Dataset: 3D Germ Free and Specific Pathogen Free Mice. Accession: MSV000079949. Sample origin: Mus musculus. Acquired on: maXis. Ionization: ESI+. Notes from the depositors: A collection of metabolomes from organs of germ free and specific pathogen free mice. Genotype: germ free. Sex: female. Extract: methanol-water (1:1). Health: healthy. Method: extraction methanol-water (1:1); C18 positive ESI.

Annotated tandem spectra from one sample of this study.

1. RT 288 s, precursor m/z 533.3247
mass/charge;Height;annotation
480.278;0.10;C26H42NO5S+ (loss of 2 H2O + NH3)
465.266;0.11;
464.270;0.22;
463.271;0.36;
462.265;1.00;C26H40NO4S+ (loss of H9NO3)
431.198;0.11;C20H33NO7S+•
338.258;0.28;C19H34N2O3+•
337.252;0.39;
320.245;0.21;C16H34NO5+
319.249;0.40;C17H35O5+
269.877;0.09;
248.096;0.10;C10H18NO4S+
241.154;0.11;C12H21N2O3+
227.178;0.12;C17H23+
227.142;0.28;C16H19O+
223.083;0.09;
216.137;0.14;
213.166;0.15;C13H25S+
208.061;0.16;C10H10NO4+
199.148;0.10;C15H19+
195.117;0.09;
189.101;0.09;C11H13N2O+
148.005;0.15;
147.056;0.11;C8H7N2O+
133.101;0.09;C10H13+
129.860;0.10;
126.023;0.35;
125.102;0.09;
Best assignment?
Taurocholic acid, CC(CCC(=O)NCCS(=O)(=O)O)C1CCC2C3C(O)CC4CC(O)CCC4(C)C3CC(O)C12C or a close isomer (C26H45NO7S, [M+NH4]+). Likely class: Steroids and steroid derivatives.
Possible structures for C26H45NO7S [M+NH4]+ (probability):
  Taurocholic acid, CC(CCC(=O)NCCS(=O)(=O)O)C1CCC2C3C(O)CC4CC(O)CCC4(C)C3CC(O)C12C: 0.44
  CC(CCC(=O)NCCS(=O)(=O)O)C1CCC2C3(O)CCC4CC(O)CCC4(C)C3CC(O)C12C: 0.14
  CC(CCC(=O)NCCS(=O)(=O)O)C1C(O)CC2C3C(O)CC4CC(O)CCC4(C)C3CCC21C: 0.04
  CC1CC(O)CC2CC(O)C3C(CC(O)C4(C)C(C(C)CCC(=O)NCCS(=O)(=O)O)CCC34)C12: 0.04
  none of these: 0.34

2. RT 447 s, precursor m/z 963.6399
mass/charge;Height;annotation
963.653;0.01;
526.336;0.01;
526.277;0.01;
504.313;0.02;
484.325;0.05;
483.327;0.23;
482.324;1.00;
467.459;0.01;
466.318;0.02;
465.317;0.05;
464.313;0.15;
445.813;0.01;
421.271;0.02;
397.119;0.01;
343.310;0.01;
342.350;0.01;
342.314;0.05;
341.345;0.03;
341.305;0.21;C21H41O3+
327.316;0.01;
310.307;0.02;
301.137;0.01;
236.950;0.01;
234.180;0.01;
216.062;0.02;
198.055;0.02;
163.180;0.01;
117.093;0.02;
Which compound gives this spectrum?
Ion formula C46H97N2O14P2+; adduct and structure open. Likely class: Glycerophospholipids.

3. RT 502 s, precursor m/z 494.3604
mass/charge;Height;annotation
494.361;0.13;C25H53NO6P+ precursor
477.356;0.06;
476.350;0.10;C25H51NO5P+ (loss of H2O)
421.342;0.03;
420.366;0.03;
420.322;0.09;C22H47NO4P+ (loss of C3H6O2)
388.154;0.03;
383.181;0.03;
380.218;0.03;
352.176;0.03;
341.358;0.16;
340.354;0.17;
324.360;0.05;
323.349;0.23;
322.346;1.00;C22H44N+
294.321;0.03;
286.712;0.04;
196.931;0.03;
167.065;0.03;
155.011;0.06;C3H8O5P+
139.079;0.03;
139.072;0.04;
112.112;0.03;
109.105;0.03;
107.049;0.03;
98.984;0.03;
88.027;0.03;
84.081;0.04;
What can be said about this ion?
[M+H]+ of LPE O-20:1, C25H52NO6P.

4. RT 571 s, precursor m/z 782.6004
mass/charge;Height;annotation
724.574;0.10;C43H81O6P+•
723.505;0.14;
722.546;0.11;C42H77NO6P+ (loss of C3H8O)
642.585;0.14;C42H76NO3+
641.585;0.34;C43H77O3+
612.201;0.09;
600.532;0.14;
599.495;0.17;
581.521;0.09;
535.368;0.09;
478.361;0.12;
460.117;0.10;
423.285;0.10;C21H44O6P+
386.272;0.10;
378.177;0.10;
377.269;0.10;C23H37O4+
309.252;0.11;
285.219;0.09;
225.255;0.11;
185.077;0.12;
184.218;0.14;
184.074;1.00;C5H15NO4P+
169.197;0.17;
164.993;0.10;
163.121;0.11;
157.123;0.10;C9H17O2+
101.096;0.14;C6H13O+
85.105;0.27;
Best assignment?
Level 4: C45H85NO7P+.
